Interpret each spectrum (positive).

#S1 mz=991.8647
95.085 : 2 C7H11+ | 109.101 : 1 C8H13+ | 121.101 : 1 C9H13+ | 135.117 : 1 C10H15+ | 265.253 : 2 C18H33O+ |
575.504 : 4 C37H67O4+ | 577.521 : 2 C37H69O4+ | 597.487 : 4 | 599.502 : 2 | 603.536 : 6 C39H71O4+ |
604.537 : 1 | 625.518 : 8 | 626.523 : 1 | 687.630 : 14 C45H83O4+ | 688.633 : 2 |
709.612 : 16 | 710.616 : 3 | 713.645 : 1 | 715.661 : 3 C47H87O4+ | 735.627 : 2 C47H84NaO4+ |
737.643 : 3 | 991.867 : 100 C63H116NaO6+ (precursor)
Best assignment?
Tentative composition C63H116NaO6+. It comes off at 30.4 min.

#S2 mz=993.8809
95.085 : 1 C7H11+ | 109.101 : 1 C8H13+ | 265.253 : 1 C18H33O+ | 377.379 : 1 C26H49O+ | 577.520 : 8 C37H69O4+ |
578.525 : 1 | 599.503 : 10 | 600.505 : 1 | 603.534 : 1 | 605.552 : 1 C39H73O4+ |
625.516 : 2 C39H70NaO4+ | 627.534 : 2 | 687.630 : 2 C45H83O4+ | 689.646 : 10 C45H85O4+ | 690.650 : 1 |
709.611 : 2 C45H82NaO4+ | 711.628 : 10 | 712.630 : 1 | 715.662 : 6 C47H87O4+ | 737.643 : 8 C47H86NaO4+ |
738.645 : 1 | 993.883 : 100 C63H118NaO6+ (precursor)
What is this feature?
Tentative composition C63H118NaO6+. It comes off at 31.4 min.

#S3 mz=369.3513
95.085 : 9 C7H11+ | 109.101 : 11 C8H13+ | 121.101 : 5 C9H13+ | 123.117 : 6 C9H15+ | 133.101 : 5 C10H13+ |
135.117 : 16 C10H15+ | 147.117 : 20 C11H15+ | 149.133 : 10 C11H17+ | 161.133 : 23 C12H17+ | 163.148 : 5 C12H19+ |
175.148 : 11 C13H19+ | 189.164 : 8 C14H21+ | 203.180 : 7 C15H23+ | 215.180 : 9 C16H23+ | 229.195 : 5 C17H25+ |
233.227 : 6 C17H29+ | 243.211 : 9 C18H27+ | 257.227 : 8 C19H29+ | 259.242 : 8 C19H31+ | 273.258 : 5 C20H33+ (loss of C7H12) |
287.274 : 6 C21H35+ (loss of C6H10) | 369.352 : 100 C27H45+ (precursor)
What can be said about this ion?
Composition C27H45+; not identified further. Likely class: Steroids and steroid derivatives. Confidence 1.00. It comes off at 30.6 min.

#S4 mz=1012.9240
93.070 : 5 C7H9+ | 95.085 : 20 C7H11+ | 97.101 : 12 C7H13+ | 109.101 : 17 C8H13+ | 111.117 : 4 C8H15+ |
121.101 : 13 C9H13+ | 123.117 : 11 C9H15+ | 135.117 : 14 C10H15+ | 137.132 : 5 C10H17+ | 149.132 : 6 C11H17+ |
163.148 : 4 | 247.243 : 9 C18H31+ | 265.253 : 18 C18H33O+ | 369.948 : 4 | 375.362 : 7 C26H47O+ |
452.723 : 4 | 603.535 : 63 C39H71O4+ | 631.572 : 4 | 685.026 : 3 | 685.617 : 5 |
713.645 : 100 C47H85O4+ | 741.675 : 4 C49H89O4+
Identity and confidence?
[M+NH4]+ of TG 62:4, C65H118O6 (rule-based lipid annotation). Sum composition; the individual chains are not resolved. It comes off at 30.3 min.

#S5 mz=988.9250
95.085 : 18 C7H11+ | 109.101 : 17 C8H13+ | 112.145 : 7 | 123.117 : 12 C9H15+ | 173.083 : 9 |
239.238 : 9 C16H31O+ | 265.252 : 16 C18H33O+ | 279.947 : 8 | 344.305 : 9 | 377.381 : 17 |
444.855 : 9 | 508.480 : 9 | 519.027 : 8 | 577.520 : 100 C37H69O4+ | 689.645 : 96 C45H85O4+ |
715.659 : 71 C47H87O4+ | 725.254 : 9 | 736.517 : 11 | 766.262 : 9 | 802.949 : 9 |
844.216 : 11
What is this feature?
[M+NH4]+ of TG 60:2, C63H118O6 (rule-based lipid annotation). Sum composition; the individual chains are not resolved. It comes off at 31.2 min.

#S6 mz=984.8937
93.069 : 22 | 95.085 : 66 C7H11+ | 97.031 : 24 | 109.102 : 66 C8H13+ | 121.101 : 49 C9H13+ |
122.087 : 23 | 135.116 : 38 C10H15+ | 195.236 : 21 | 239.231 : 26 | 339.291 : 33 C21H39O3+ |
380.467 : 23 | 436.067 : 26 | 573.483 : 37 | 601.518 : 56 C39H69O4+ | 605.565 : 38 |
683.596 : 36 C45H79O4+ | 685.614 : 92 C45H81O4+ | 687.629 : 100 C45H83O4+ | 713.636 : 63 | 732.498 : 57 |
735.714 : 21 | 914.350 : 20
Which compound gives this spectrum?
triacylglycerol; TG 60:4; C63H114O6; [M+NH4]+. Sum composition; the individual chains are not resolved. It comes off at 29.9 min.

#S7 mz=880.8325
95.085 : 12 C7H11+ | 97.101 : 6 C7H13+ | 109.101 : 11 C8H13+ | 111.117 : 3 | 123.117 : 6 C9H15+ |
125.133 : 1 | 137.133 : 4 | 151.148 : 1 | 221.228 : 1 | 239.237 : 6 C16H31O+ |
249.258 : 2 | 267.269 : 6 C18H35O+ | 313.272 : 1 | 341.303 : 2 | 495.441 : 3 |
523.474 : 2 | 551.504 : 13 C35H67O4+ | 579.536 : 100 C37H71O4+ | 607.567 : 66 C39H75O4+ | 635.599 : 6 C41H79O4+ |
793.469 : 2
What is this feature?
Level 3: TG 52:0 | C55H106O6 | [M+NH4]+. Only the total of carbons and double bonds is known. It comes off at 29.9 min.

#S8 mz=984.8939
95.085 : 21 C7H11+ | 97.101 : 10 C7H13+ | 109.101 : 13 C8H13+ | 121.101 : 11 C9H13+ | 123.118 : 9 C9H15+ |
135.117 : 16 C10H15+ | 149.132 : 6 C11H17+ | 265.253 : 18 C18H33O+ | 333.951 : 7 | 339.289 : 7 C21H39O3+ |
575.505 : 25 C37H67O4+ | 603.536 : 33 C39H71O4+ | 631.556 : 6 | 654.702 : 6 | 657.574 : 9 |
685.615 : 100 C45H81O4+ | 713.648 : 27 | 715.518 : 6 | 730.847 : 6 | 731.486 : 7 |
732.505 : 17 | 859.135 : 5
Which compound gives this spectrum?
Level 3: TG 60:4 | C63H114O6 | [M+NH4]+. It comes off at 29.6 min.

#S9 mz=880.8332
95.085 : 12 C7H11+ | 97.101 : 7 C7H13+ | 109.101 : 10 C8H13+ | 111.117 : 4 | 123.117 : 7 C9H15+ |
125.132 : 1 | 137.133 : 4 | 151.148 : 2 | 165.164 : 1 | 239.237 : 8 C16H31O+ |
249.258 : 2 | 267.269 : 6 C18H35O+ | 313.273 : 1 | 341.306 : 2 | 495.441 : 1 |
523.474 : 2 | 551.504 : 12 C35H67O4+ | 579.535 : 100 C37H71O4+ | 607.567 : 64 C39H75O4+ | 635.598 : 4
Best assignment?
Level 3: TG 52:0 | C55H106O6 | [M+NH4]+. Sum composition; the individual chains are not resolved. It comes off at 29.8 min.

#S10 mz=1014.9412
95.085 : 20 C7H11+ | 97.101 : 10 C7H13+ | 109.101 : 12 C8H13+ | 111.117 : 6 C8H15+ | 121.101 : 9 C9H13+ |
123.117 : 7 C9H15+ | 135.118 : 14 C10H15+ | 265.254 : 20 | 295.045 : 5 | 339.289 : 8 C21H39O3+ |
377.379 : 14 C26H49O+ | 409.663 : 5 | 430.902 : 6 | 433.352 : 5 C24H49O6+ | 489.773 : 5 |
588.241 : 5 | 603.536 : 66 C39H71O4+ | 627.496 : 5 | 657.743 : 6 | 689.637 : 9 |
715.227 : 6 | 715.661 : 100 C47H87O4+
Annotation?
Lipid: TG 62:3 (C65H120O6, [M+NH4]+). It comes off at 31.5 min.

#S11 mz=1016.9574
95.085 : 11 C7H11+ | 97.101 : 8 C7H13+ | 109.101 : 9 C8H13+ | 121.101 : 9 C9H13+ | 235.792 : 4 |
265.253 : 17 C18H33O+ | 337.009 : 4 | 501.240 : 5 | 510.000 : 4 | 520.516 : 4 |
527.880 : 4 | 603.535 : 49 C39H71O4+ | 605.549 : 9 C39H73O4+ | 631.571 : 5 | 689.647 : 10 C45H85O4+ |
715.668 : 6 | 717.675 : 100 C47H89O4+ | 725.222 : 4 | 765.636 : 4 | 783.402 : 4 |
815.313 : 5 | 958.847 : 4
Identity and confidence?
[M+NH4]+ of TG 62:2, C65H122O6 (rule-based lipid annotation). It comes off at 32.5 min.

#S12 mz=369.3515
95.085 : 5 C7H11+ | 109.101 : 6 C8H13+ | 121.101 : 3 C9H13+ | 123.117 : 4 C9H15+ | 135.117 : 11 C10H15+ |
147.117 : 14 C11H15+ | 149.133 : 8 C11H17+ | 161.133 : 14 C12H17+ | 163.148 : 4 C12H19+ | 175.148 : 8 C13H19+ |
189.164 : 5 C14H21+ | 201.164 : 3 C15H21+ | 203.180 : 5 C15H23+ | 215.180 : 6 C16H23+ | 229.195 : 3 C17H25+ |
233.227 : 5 C17H29+ | 243.211 : 6 C18H27+ | 257.227 : 5 C19H29+ | 259.242 : 6 C19H31+ | 273.258 : 4 C20H33+ (loss of C7H12) |
287.274 : 4 C21H35+ (loss of C6H10) | 369.352 : 100 C27H45+ (precursor)
What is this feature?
Composition C27H45+; not identified further. Likely class: Steroids and steroid derivatives. Confidence 1.00. It comes off at 29.7 min.

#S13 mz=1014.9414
95.085 : 13 C7H11+ | 97.101 : 11 C7H13+ | 109.101 : 7 C8H13+ | 109.938 : 4 | 121.101 : 7 C9H13+ |
135.117 : 10 C10H15+ | 223.811 : 5 | 229.974 : 4 | 247.242 : 7 C18H31+ | 265.254 : 20 |
358.379 : 5 | 377.379 : 14 C26H49O+ | 466.058 : 5 | 539.032 : 4 | 603.536 : 52 C39H71O4+ |
631.569 : 6 C41H75O4+ | 678.812 : 5 | 687.631 : 5 C45H83O4+ | 715.661 : 100 C47H87O4+
What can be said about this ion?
Lipid: TG 62:3 (C65H120O6, [M+NH4]+). Only the total of carbons and double bonds is known. It comes off at 31.3 min.

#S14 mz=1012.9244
95.085 : 25 C7H11+ | 97.101 : 13 C7H13+ | 109.101 : 19 C8H13+ | 121.101 : 19 C9H13+ | 123.117 : 10 C9H15+ |
135.117 : 12 C10H15+ | 149.133 : 10 C11H17+ | 247.243 : 7 C18H31+ | 265.253 : 20 C18H33O+ | 339.284 : 5 |
375.363 : 9 C26H47O+ | 377.379 : 8 C26H49O+ | 466.480 : 5 | 470.949 : 5 | 599.304 : 5 |
601.525 : 20 | 603.535 : 46 C39H71O4+ | 629.553 : 8 C41H73O4+ | 687.631 : 14 C45H83O4+ | 713.645 : 100 C47H85O4+ |
715.659 : 19 C47H87O4+ | 993.865 : 5
What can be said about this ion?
[M+NH4]+ of TG 62:4, C65H118O6 (rule-based lipid annotation). Only the total of carbons and double bonds is known. It comes off at 30.5 min.

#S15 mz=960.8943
547.641 : 9 | 549.723 : 9 | 575.616 : 38 | 577.630 : 9 C40H81O+ | 603.655 : 3 |
605.649 : 3 | 607.923 : 2 | 631.844 : 2 | 633.784 : 7 | 635.861 : 5 |
659.810 : 8 | 661.712 : 54 | 662.549 : 2 | 663.713 : 15 | 687.716 : 19 |
689.753 : 100 C48H97O+ | 690.565 : 2 | 717.947 : 2 | 925.910 : 3 | 943.084 : 7 |
943.940 : 47 | 945.003 : 2
Which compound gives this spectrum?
Composition C61H118NO6+; not identified further. Likely class: Glycerolipids. Confidence 0.95. It comes off at 30.7 min.

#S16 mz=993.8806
95.085 : 1 C7H11+ | 97.101 : 1 C7H13+ | 109.101 : 1 C8H13+ | 135.117 : 1 C10H15+ | 265.253 : 1 C18H33O+ |
575.505 : 2 C37H67O4+ | 577.521 : 3 C37H69O4+ | 597.487 : 2 C37H66NaO4+ | 599.503 : 3 | 603.536 : 5 C39H71O4+ |
605.553 : 1 C39H73O4+ | 625.518 : 6 C39H70NaO4+ | 627.532 : 1 C39H72NaO4+ | 687.628 : 1 | 689.646 : 11 C45H85O4+ |
709.611 : 1 C45H82NaO4+ | 711.628 : 13 | 715.661 : 2 C47H87O4+ | 717.676 : 2 | 737.644 : 3 C47H86NaO4+ |
739.658 : 2 | 993.883 : 100 C63H118NaO6+ (precursor)
Identity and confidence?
Tentative composition C63H118NaO6+. It comes off at 31.5 min.

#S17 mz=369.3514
95.085 : 9 C7H11+ | 109.101 : 10 C8H13+ | 121.101 : 5 C9H13+ | 123.117 : 6 C9H15+ | 135.117 : 17 C10H15+ |
147.117 : 19 C11H15+ | 149.133 : 10 C11H17+ | 161.133 : 21 C12H17+ | 163.148 : 5 C12H19+ | 175.148 : 11 C13H19+ |
189.164 : 7 C14H21+ | 201.164 : 5 C15H21+ | 203.180 : 7 C15H23+ | 215.180 : 9 C16H23+ | 229.195 : 5 C17H25+ |
233.227 : 6 C17H29+ | 243.211 : 8 C18H27+ | 257.227 : 7 C19H29+ | 259.242 : 8 C19H31+ | 273.258 : 5 C20H33+ (loss of C7H12) |
287.274 : 6 C21H35+ (loss of C6H10) | 369.352 : 100 C27H45+ (precursor)
Which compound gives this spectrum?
Composition C27H45+; not identified further. Likely class: Steroids and steroid derivatives. Confidence 1.00. It comes off at 29.8 min.

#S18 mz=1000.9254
95.086 : 16 C7H11+ | 109.101 : 11 C8H13+ | 111.117 : 6 C8H15+ | 121.102 : 10 C9H13+ | 135.117 : 8 C10H15+ |
149.133 : 7 C11H17+ | 265.253 : 17 C18H33O+ | 363.361 : 5 C25H47O+ | 377.382 : 9 | 517.996 : 5 |
589.521 : 21 C38H69O4+ | 603.536 : 29 C39H71O4+ | 624.347 : 6 | 675.605 : 5 | 687.625 : 8 |
693.505 : 5 | 701.645 : 100 C46H85O4+ | 715.660 : 17 C47H87O4+ | 729.679 : 7 C48H89O4+ | 747.522 : 7 |
748.510 : 17 | 982.687 : 8
Annotation?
triacylglycerol; TG 61:3; C64H118O6; [M+NH4]+. Sum composition; the individual chains are not resolved. It comes off at 30.9 min.

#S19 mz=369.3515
95.085 : 5 C7H11+ | 109.101 : 6 C8H13+ | 121.101 : 3 C9H13+ | 123.117 : 3 C9H15+ | 135.117 : 10 C10H15+ |
147.117 : 13 C11H15+ | 149.133 : 7 C11H17+ | 161.133 : 15 C12H17+ | 163.148 : 4 C12H19+ | 175.148 : 8 C13H19+ |
189.164 : 6 C14H21+ | 203.180 : 5 C15H23+ | 215.180 : 6 C16H23+ | 219.211 : 3 C16H27+ | 229.195 : 3 C17H25+ |
233.227 : 5 C17H29+ | 243.211 : 6 C18H27+ | 257.227 : 6 C19H29+ | 259.242 : 6 C19H31+ | 273.258 : 4 C20H33+ (loss of C7H12) |
287.274 : 5 C21H35+ (loss of C6H10) | 369.352 : 100 C27H45+ (precursor)
Identity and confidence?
Composition C27H45+; not identified further. Likely class: Steroids and steroid derivatives. Confidence 1.00. It comes off at 32.8 min.

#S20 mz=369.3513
95.085 : 5 C7H11+ | 109.101 : 6 C8H13+ | 121.101 : 3 C9H13+ | 123.117 : 4 C9H15+ | 135.117 : 11 C10H15+ |
147.117 : 13 C11H15+ | 149.133 : 6 C11H17+ | 161.133 : 14 C12H17+ | 163.148 : 3 C12H19+ | 175.148 : 7 C13H19+ |
189.164 : 5 C14H21+ | 203.180 : 4 C15H23+ | 215.180 : 5 C16H23+ | 229.195 : 3 C17H25+ | 233.227 : 4 C17H29+ |
243.211 : 6 C18H27+ | 247.243 : 3 C18H31+ | 257.227 : 5 C19H29+ | 259.242 : 5 C19H31+ | 273.258 : 3 C20H33+ (loss of C7H12) |
287.274 : 4 C21H35+ (loss of C6H10) | 369.352 : 100 C27H45+ (precursor)
What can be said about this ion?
Composition C27H45+; not identified further. Likely class: Steroids and steroid derivatives. Confidence 1.00. It comes off at 30.8 min.

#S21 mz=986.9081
95.085 : 18 C7H11+ | 97.101 : 10 C7H13+ | 109.101 : 23 C8H13+ | 121.101 : 11 C9H13+ | 123.118 : 9 C9H15+ |
135.117 : 9 C10H15+ | 143.091 : 6 | 149.132 : 9 C11H17+ | 265.253 : 19 C18H33O+ | 283.771 : 6 |
349.349 : 10 | 422.015 : 7 | 463.123 : 7 | 465.951 : 7 | 504.413 : 6 |
575.500 : 16 | 603.537 : 43 C39H71O4+ | 687.628 : 100 C45H83O4+ | 715.655 : 13 | 733.491 : 8 |
734.482 : 20 | 775.905 : 8
What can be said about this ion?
[M+NH4]+ of TG 60:3, C63H116O6 (rule-based lipid annotation). Sum composition; the individual chains are not resolved. It comes off at 30.3 min.

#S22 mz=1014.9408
93.070 : 5 C7H9+ | 95.085 : 16 C7H11+ | 97.101 : 11 C7H13+ | 109.101 : 15 C8H13+ | 111.117 : 7 C8H15+ |
121.101 : 8 C9H13+ | 123.117 : 5 C9H15+ | 135.116 : 10 C10H15+ | 149.132 : 4 C11H17+ | 224.848 : 4 |
247.243 : 6 | 265.253 : 21 C18H33O+ | 289.308 : 4 | 339.289 : 9 C21H39O3+ | 377.378 : 11 C26H49O+ |
492.500 : 4 | 603.536 : 56 C39H71O4+ | 631.568 : 11 C41H75O4+ | 652.603 : 4 | 687.628 : 7 C45H83O4+ |
711.039 : 5 | 715.661 : 100 C47H87O4+
Best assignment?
triacylglycerol; TG 62:3; C65H120O6; [M+NH4]+. Sum composition; the individual chains are not resolved. It comes off at 31.2 min.

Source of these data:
Source: Homo sapiens
Acquired on: LTQ Orbitrap Velos
Dose: 30 uM
Strain: Huh7 cell line
Material: cultured cells (lipid extract)
Time: 72 h
Method: positive ion mode lipidomics, LC-MS/MS
Data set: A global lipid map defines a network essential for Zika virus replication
Tags: lipidomics, Zika virus
Repository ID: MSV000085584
